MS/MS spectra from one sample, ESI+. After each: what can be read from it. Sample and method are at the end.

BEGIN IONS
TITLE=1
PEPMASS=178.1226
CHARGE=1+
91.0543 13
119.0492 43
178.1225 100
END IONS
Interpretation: Ion formula C11H16NO+; adduct and structure open. Estimated probability 1.00. Elutes at 2.9 min.
Peak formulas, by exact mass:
  91.0543 C7H7+
  119.0492 C8H7O+
  178.1225 C11H16NO+ (precursor)

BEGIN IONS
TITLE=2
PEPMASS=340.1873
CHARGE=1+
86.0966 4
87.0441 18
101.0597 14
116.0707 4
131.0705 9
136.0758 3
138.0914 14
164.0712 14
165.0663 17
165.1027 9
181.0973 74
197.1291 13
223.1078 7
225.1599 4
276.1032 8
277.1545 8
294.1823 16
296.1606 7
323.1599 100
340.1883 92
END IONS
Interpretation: C16H26N3O5+; most likely C16H25N3O5 as [M+H]+. No structure assigned. Estimated probability 0.70. Elutes at 2.9 min.
Peak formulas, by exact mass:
  86.0966 C5H12N+
  87.0441 C4H7O2+
  101.0597 C5H9O2+
  131.0705 C6H11O3+
  138.0914 C8H12NO+
  164.0712 C9H10NO2+
  165.0663 C8H9N2O2+
  165.1027 C9H13N2O+
  181.0973 C9H13N2O2+
  197.1291 C10H17N2O2+
  223.1078 C11H15N2O3+
  277.1545 C15H21N2O3+
  294.1823 C15H24N3O3+
  296.1606 C14H22N3O4+
  323.1599 C16H23N2O5+
  340.1883 C16H26N3O5+ (precursor)

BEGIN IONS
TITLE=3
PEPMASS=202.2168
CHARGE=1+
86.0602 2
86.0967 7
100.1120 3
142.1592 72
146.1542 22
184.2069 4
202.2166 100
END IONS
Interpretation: C12H28NO+; most likely C12H27NO as [M+H]+. No structure assigned. Estimated probability 0.85. Elutes at 3.0 min.
Peak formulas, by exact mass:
  86.0967 C5H12N+
  100.1120 C6H14N+
  142.1592 C9H20N+
  146.1542 C8H20NO+
  184.2069 C12H26N+
  202.2166 C12H28NO+ (precursor)

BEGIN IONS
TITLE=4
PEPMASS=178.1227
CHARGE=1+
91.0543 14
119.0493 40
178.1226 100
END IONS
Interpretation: Ion formula C11H16NO+; adduct and structure open. Estimated probability 1.00. Elutes at 3.0 min.
Peak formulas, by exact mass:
  91.0543 C7H7+
  119.0493 C8H7O+
  178.1226 C11H16NO+ (precursor)

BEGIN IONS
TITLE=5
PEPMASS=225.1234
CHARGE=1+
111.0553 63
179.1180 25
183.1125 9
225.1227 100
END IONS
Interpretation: C11H17N2O3+; most likely C11H16N2O3 as [M+H]+. No structure assigned. Likely class: Carboxylic acids and derivatives. Estimated probability 0.88. Elutes at 3.0 min.
Peak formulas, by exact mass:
  111.0553 C5H7N2O+
  179.1180 C10H15N2O+
  183.1125 C9H15N2O2+
  225.1227 C11H17N2O3+ (precursor)

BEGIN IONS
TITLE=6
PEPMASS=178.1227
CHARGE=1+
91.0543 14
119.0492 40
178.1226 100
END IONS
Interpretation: Ion formula C11H16NO+; adduct and structure open. Estimated probability 1.00. Elutes at 3.1 min.
Peak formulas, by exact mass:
  91.0543 C7H7+
  119.0492 C8H7O+
  178.1226 C11H16NO+ (precursor)
Candidates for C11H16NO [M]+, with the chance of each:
  0.28 trimethyl(phenacyl)azanium, C[N+](C)(C)CC(=O)c1ccccc1
  0.18 (2-formylphenyl)methyl-trimethylazanium, C[N+](C)(C)Cc1ccccc1C=O
  0.13 [(E)-2-(4-hydroxyphenyl)ethenyl]-trimethylazanium, C[N+](C)(C)C=Cc1ccc(O)cc1
  0.05 trimethyl-(4-methylbenzoyl)azanium, Cc1ccc(C(=O)[N+](C)(C)C)cc1
  0.36 none of these

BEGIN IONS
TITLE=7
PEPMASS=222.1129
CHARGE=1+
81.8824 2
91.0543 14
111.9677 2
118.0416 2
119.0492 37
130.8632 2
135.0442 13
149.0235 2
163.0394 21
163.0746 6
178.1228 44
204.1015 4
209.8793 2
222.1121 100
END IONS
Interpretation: Ion formula C12H16NO3+; adduct and structure open. Estimated probability 1.00. Elutes at 3.2 min.
Peak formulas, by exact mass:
  91.0543 C7H7+
  119.0492 C8H7O+
  135.0442 C8H7O2+
  149.0235 C8H5O3+
  163.0394 C9H7O3+
  163.0746 C10H11O2+
  178.1228 C11H16NO+
  204.1015 C12H14NO2+
  222.1121 C12H16NO3+ (precursor)

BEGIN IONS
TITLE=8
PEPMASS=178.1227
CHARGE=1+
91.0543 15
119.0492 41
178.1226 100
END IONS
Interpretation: Ion formula C11H16NO+; adduct and structure open. Estimated probability 0.99. Elutes at 3.2 min.
Peak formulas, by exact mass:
  91.0543 C7H7+
  119.0492 C8H7O+
  178.1226 C11H16NO+ (precursor)

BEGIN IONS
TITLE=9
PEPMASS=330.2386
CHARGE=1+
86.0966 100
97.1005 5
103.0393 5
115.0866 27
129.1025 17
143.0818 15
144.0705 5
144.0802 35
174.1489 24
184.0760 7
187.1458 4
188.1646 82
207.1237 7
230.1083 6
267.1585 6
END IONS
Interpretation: C16H32N3O4+; most likely C16H31N3O4 as [M+H]+. No structure assigned. Likely class: Polypeptides. Estimated probability 0.95. Elutes at 3.2 min.
Peak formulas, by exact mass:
  86.0966 C5H12N+
  97.1005 C7H13+
  103.0393 C4H7O3+
  115.0866 C5H11N2O+
  129.1025 C6H13N2O+
  143.0818 C6H11N2O2+
  144.0802 C10H10N+
  174.1489 C9H20NO2+
  188.1646 C10H22NO2+

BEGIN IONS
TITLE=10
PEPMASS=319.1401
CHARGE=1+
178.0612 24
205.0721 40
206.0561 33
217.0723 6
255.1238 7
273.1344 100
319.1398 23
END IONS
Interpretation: C15H19N4O4+; most likely C15H18N4O4 as [M+H]+. No structure assigned. Likely class: Carboxylic acids and derivatives. Estimated probability 0.99. Elutes at 3.2 min.
Peak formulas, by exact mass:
  178.0612 C8H8N3O2+
  205.0721 C9H9N4O2+
  206.0561 C9H8N3O3+
  217.0723 C10H9N4O2+
  255.1238 C14H15N4O+
  273.1344 C14H17N4O2+
  319.1398 C15H19N4O4+ (precursor)
Candidates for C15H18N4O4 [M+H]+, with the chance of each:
  0.15 CCC(C)C(NC(=O)c1ccc2nc(C)[nH]c(=O)c2n1)C(=O)O (in silico)
  0.85 none of these

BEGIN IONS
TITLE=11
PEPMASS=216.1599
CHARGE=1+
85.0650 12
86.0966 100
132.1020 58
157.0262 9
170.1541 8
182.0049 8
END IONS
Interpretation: C11H22NO3+; most likely C11H21NO3 as [M+H]+. No structure assigned. Likely class: Carboxylic acids and derivatives. Estimated probability 0.99. Elutes at 3.2 min.
Peak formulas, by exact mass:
  85.0650 C5H9O+
  86.0966 C5H12N+
  132.1020 C6H14NO2+
  170.1541 C10H20NO+
Candidates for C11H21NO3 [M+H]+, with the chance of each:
  0.05 4-methyl-2-(3-methylbutanoylamino)pentanoic acid, CC(C)CC(=O)NC(CC(C)C)C(=O)O (in silico)
  0.05 4-methyl-2-(2-methylbutanoylamino)pentanoic acid, CCC(C)C(=O)NC(CC(C)C)C(=O)O
  0.90 none of these

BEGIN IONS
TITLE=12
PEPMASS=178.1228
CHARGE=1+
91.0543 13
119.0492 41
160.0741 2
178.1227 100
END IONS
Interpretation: Ion formula C11H16NO+; adduct and structure open. Estimated probability 1.00. Elutes at 3.3 min.
Peak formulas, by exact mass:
  91.0543 C7H7+
  119.0492 C8H7O+
  178.1227 C11H16NO+ (precursor)
Candidates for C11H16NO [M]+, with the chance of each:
  0.15 trimethyl(phenacyl)azanium, C[N+](C)(C)CC(=O)c1ccccc1
  0.05 (2-formylphenyl)methyl-trimethylazanium, C[N+](C)(C)Cc1ccccc1C=O
  0.80 none of these

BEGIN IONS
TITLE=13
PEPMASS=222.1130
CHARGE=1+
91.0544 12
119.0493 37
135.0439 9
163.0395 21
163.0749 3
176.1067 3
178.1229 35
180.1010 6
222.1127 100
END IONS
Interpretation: Ion formula C12H16NO3+; adduct and structure open. Estimated probability 1.00. Elutes at 3.3 min.
Peak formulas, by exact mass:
  91.0544 C7H7+
  119.0493 C8H7O+
  135.0439 C8H7O2+
  163.0395 C9H7O3+
  163.0749 C10H11O2+
  176.1067 C11H14NO+
  178.1229 C11H16NO+
  222.1127 C12H16NO3+ (precursor)

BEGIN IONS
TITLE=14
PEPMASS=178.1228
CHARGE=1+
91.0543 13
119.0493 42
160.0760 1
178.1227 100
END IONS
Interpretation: Ion formula C11H16NO+; adduct and structure open. Estimated probability 0.99. Elutes at 3.4 min.
Peak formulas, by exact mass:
  91.0543 C7H7+
  119.0493 C8H7O+
  178.1227 C11H16NO+ (precursor)
Candidates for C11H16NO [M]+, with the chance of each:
  0.19 trimethyl(phenacyl)azanium, C[N+](C)(C)CC(=O)c1ccccc1
  0.06 [(E)-2-(4-hydroxyphenyl)ethenyl]-trimethylazanium, C[N+](C)(C)C=Cc1ccc(O)cc1
  0.06 trimethyl-(4-methylbenzoyl)azanium, Cc1ccc(C(=O)[N+](C)(C)C)cc1
  0.04 (2-formylphenyl)methyl-trimethylazanium, C[N+](C)(C)Cc1ccccc1C=O
  0.65 none of these

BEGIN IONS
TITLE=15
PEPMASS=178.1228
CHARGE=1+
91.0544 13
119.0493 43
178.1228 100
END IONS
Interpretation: Ion formula C11H16NO+; adduct and structure open. Estimated probability 1.00. Elutes at 3.5 min.
Peak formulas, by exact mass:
  91.0544 C7H7+
  119.0493 C8H7O+
  178.1228 C11H16NO+ (precursor)
Candidates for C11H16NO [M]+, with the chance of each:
  0.28 trimethyl(phenacyl)azanium, C[N+](C)(C)CC(=O)c1ccccc1
  0.18 (2-formylphenyl)methyl-trimethylazanium, C[N+](C)(C)Cc1ccccc1C=O
  0.13 [(E)-2-(4-hydroxyphenyl)ethenyl]-trimethylazanium, C[N+](C)(C)C=Cc1ccc(O)cc1
  0.05 trimethyl-(4-methylbenzoyl)azanium, Cc1ccc(C(=O)[N+](C)(C)C)cc1
  0.36 none of these

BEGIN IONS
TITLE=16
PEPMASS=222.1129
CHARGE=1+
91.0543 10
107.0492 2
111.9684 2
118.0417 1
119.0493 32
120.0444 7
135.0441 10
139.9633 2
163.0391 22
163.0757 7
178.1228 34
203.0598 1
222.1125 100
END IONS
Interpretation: Ion formula C12H16NO3+; adduct and structure open. Estimated probability 1.00. Elutes at 3.5 min.
Peak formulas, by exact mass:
  91.0543 C7H7+
  107.0492 C7H7O+
  119.0493 C8H7O+
  120.0444 C7H6NO+
  135.0441 C8H7O2+
  163.0391 C9H7O3+
  163.0757 C10H11O2+
  178.1228 C11H16NO+
  222.1125 C12H16NO3+ (precursor)

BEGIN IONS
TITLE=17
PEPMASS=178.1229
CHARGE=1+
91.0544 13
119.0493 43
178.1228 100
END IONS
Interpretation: Ion formula C11H16NO+; adduct and structure open. Estimated probability 1.00. Elutes at 3.6 min.
Peak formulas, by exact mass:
  91.0544 C7H7+
  119.0493 C8H7O+
  178.1228 C11H16NO+ (precursor)
Candidates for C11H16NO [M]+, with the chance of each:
  0.28 trimethyl(phenacyl)azanium, C[N+](C)(C)CC(=O)c1ccccc1
  0.18 (2-formylphenyl)methyl-trimethylazanium, C[N+](C)(C)Cc1ccccc1C=O
  0.13 [(E)-2-(4-hydroxyphenyl)ethenyl]-trimethylazanium, C[N+](C)(C)C=Cc1ccc(O)cc1
  0.05 trimethyl-(4-methylbenzoyl)azanium, Cc1ccc(C(=O)[N+](C)(C)C)cc1
  0.36 none of these

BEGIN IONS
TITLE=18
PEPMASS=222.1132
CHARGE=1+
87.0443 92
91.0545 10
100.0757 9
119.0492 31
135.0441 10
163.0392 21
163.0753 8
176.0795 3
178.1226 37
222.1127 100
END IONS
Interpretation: Ion formula C12H16NO3+; adduct and structure open. Estimated probability 0.99. Elutes at 3.6 min.
Peak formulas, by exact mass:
  87.0443 C4H7O2+
  91.0545 C7H7+
  100.0757 C5H10NO+
  119.0492 C8H7O+
  135.0441 C8H7O2+
  163.0392 C9H7O3+
  163.0753 C10H11O2+
  178.1226 C11H16NO+
  222.1127 C12H16NO3+ (precursor)

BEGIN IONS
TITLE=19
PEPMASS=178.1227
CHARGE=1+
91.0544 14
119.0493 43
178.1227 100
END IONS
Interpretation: Ion formula C11H16NO+; adduct and structure open. Estimated probability 1.00. Elutes at 3.7 min.
Peak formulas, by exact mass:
  91.0544 C7H7+
  119.0493 C8H7O+
  178.1227 C11H16NO+ (precursor)
Candidates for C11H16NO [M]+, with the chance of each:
  0.28 trimethyl(phenacyl)azanium, C[N+](C)(C)CC(=O)c1ccccc1
  0.18 (2-formylphenyl)methyl-trimethylazanium, C[N+](C)(C)Cc1ccccc1C=O
  0.13 [(E)-2-(4-hydroxyphenyl)ethenyl]-trimethylazanium, C[N+](C)(C)C=Cc1ccc(O)cc1
  0.05 trimethyl-(4-methylbenzoyl)azanium, Cc1ccc(C(=O)[N+](C)(C)C)cc1
  0.36 none of these

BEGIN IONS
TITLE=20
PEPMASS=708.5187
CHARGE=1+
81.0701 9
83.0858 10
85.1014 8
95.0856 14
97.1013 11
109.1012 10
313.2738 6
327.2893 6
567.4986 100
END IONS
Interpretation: Ion formula C37H75NO9P+; adduct and structure open. Likely class: Glycerophospholipids. Estimated probability 0.96. Elutes at 3.7 min.
Peak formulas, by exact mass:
  81.0701 C6H9+
  83.0858 C6H11+
  85.1014 C6H13+
  95.0856 C7H11+
  97.1013 C7H13+
  109.1012 C8H13+
  313.2738 C19H37O3+
  327.2893 C20H39O3+
  567.4986 C35H67O5+

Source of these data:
Species: Amycolatopsis
Acquired on: Q-Exactive
Preparation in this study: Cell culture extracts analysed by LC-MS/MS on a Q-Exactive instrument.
Study design: Non-targeted MS/MS profiling of extracts from Amycolatopsis cell cultures, with blank runs included.
Sample metadata: method: Q-Exactive LC-MS/MS; material: cell culture extract
Project: Amycolatopsis Extracts
